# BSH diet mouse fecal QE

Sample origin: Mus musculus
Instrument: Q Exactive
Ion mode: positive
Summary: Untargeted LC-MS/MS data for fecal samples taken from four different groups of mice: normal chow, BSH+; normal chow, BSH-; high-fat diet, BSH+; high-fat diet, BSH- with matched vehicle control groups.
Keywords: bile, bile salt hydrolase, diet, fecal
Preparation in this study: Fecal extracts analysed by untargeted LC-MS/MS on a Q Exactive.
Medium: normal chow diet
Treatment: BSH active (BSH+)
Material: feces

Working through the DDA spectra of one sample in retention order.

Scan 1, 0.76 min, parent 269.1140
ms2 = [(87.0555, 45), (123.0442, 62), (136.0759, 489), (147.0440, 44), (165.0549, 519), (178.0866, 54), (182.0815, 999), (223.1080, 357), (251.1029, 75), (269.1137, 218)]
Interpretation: C12H16N2O5, seen as [M+H]+. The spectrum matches Ser-Tyr, NC(CO)C(=O)NC(Cc1ccc(O)cc1)C(=O)O (MSI level 2). Isomers are not excluded. (Carboxylic acids and derivatives).
Fragment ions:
269.1137 precursor
251.1029 C12H15N2O4+ (H2O lost)
223.1080 C11H15N2O3+ (CH2O2 lost)
182.0815 C9H12NO3+ from *NC(Cc1ccc(O)cc1)C(=O)O
178.0866 C10H12NO2+ (C2H5NO3 lost)
165.0549 C9H9O3+ from *C(Cc1ccc(O)cc1)C(=O)O
147.0440 C9H7O2+ (C3H10N2O3 lost)
136.0759 C8H10NO+ tyrosine immonium
123.0442 C7H7O2+ (C5H10N2O3 lost)
87.0555 C3H7N2O+ (C9H10O4 lost)

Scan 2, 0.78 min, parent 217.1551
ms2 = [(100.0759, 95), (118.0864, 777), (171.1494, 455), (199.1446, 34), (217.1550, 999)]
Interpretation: Ion C10H21N2O3+, likely [M+H]+ of C10H20N2O3; structure open. Class: Carboxylic acids and derivatives.
Fragment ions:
217.1550 precursor
199.1446 C10H19N2O2+ (H2O lost)
171.1494 C9H19N2O+ (CH2O2 lost)
118.0864 C5H12NO2+ (C5H9NO lost)
100.0759 C5H10NO+ (C5H11NO2 lost)

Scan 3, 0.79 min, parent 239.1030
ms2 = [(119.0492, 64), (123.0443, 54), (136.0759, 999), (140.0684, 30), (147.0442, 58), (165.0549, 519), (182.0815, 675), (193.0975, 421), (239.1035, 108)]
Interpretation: Gly-Tyr, C11H14N2O4, [M+H]+, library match (level 2). SMILES NCC(O)=NC(Cc1ccc(O)cc1)C(=O)O. Class: Carboxylic acids and derivatives.
Fragment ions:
239.1035 precursor
193.0975 C10H13N2O2+ (CH2O2 lost)
182.0815 C9H12NO3+ (C2H3NO lost)
165.0549 C9H9O3+ from *C(Cc1ccc(O)cc1)C(=O)O
147.0442 C9H7O2+ (C2H8N2O2 lost)
136.0759 C8H10NO+ tyrosine immonium
123.0443 C7H7O2+ (C4H8N2O2 lost)
119.0492 C8H7O+ (C3H8N2O3 lost)

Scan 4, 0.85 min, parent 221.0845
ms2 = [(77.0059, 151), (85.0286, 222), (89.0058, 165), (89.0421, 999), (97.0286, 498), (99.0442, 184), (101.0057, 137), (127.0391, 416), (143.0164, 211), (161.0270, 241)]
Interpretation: The ion is C9H17O4S+. Class: Organooxygen compounds.
Fragment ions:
161.0270 C6H9O3S+ (C3H8O lost)
143.0164 C6H7O2S+ (C3H10O2 lost)
127.0391 C6H7O3+ (C3H10OS lost)
101.0057 C4H5OS+ (C5H12O3 lost)
99.0442 C5H7O2+ (C4H10O2S lost)
97.0286 C5H5O2+ (C4H12O2S lost)
89.0421 C4H9S+ (C5H8O4 lost)
89.0058 C3H5OS+ (C6H12O3 lost)
85.0286 C4H5O2+ (C5H12O2S lost)
77.0059 C2H5OS+ (C7H12O3 lost)

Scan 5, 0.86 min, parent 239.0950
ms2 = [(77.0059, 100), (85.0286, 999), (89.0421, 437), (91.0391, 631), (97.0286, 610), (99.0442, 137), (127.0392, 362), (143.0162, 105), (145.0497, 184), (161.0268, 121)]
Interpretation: The ion is C9H19O5S+. Class: Organooxygen compounds.
Fragment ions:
161.0268 C6H9O3S+ (C3H10O2 lost)
145.0497 C6H9O4+ (C3H10OS lost)
143.0162 C6H7O2S+ (C3H12O3 lost)
127.0392 C6H7O3+ (C3H12O2S lost)
99.0442 C5H7O2+ (C4H12O3S lost)
97.0286 C5H5O2+ (C4H14O3S lost)
91.0391 C3H7O3+ (C6H12O2S lost)
89.0421 C4H9S+ (C5H10O5 lost)
85.0286 C4H5O2+ (C5H14O3S lost)
77.0059 C2H5OS+ (C7H14O4 lost)
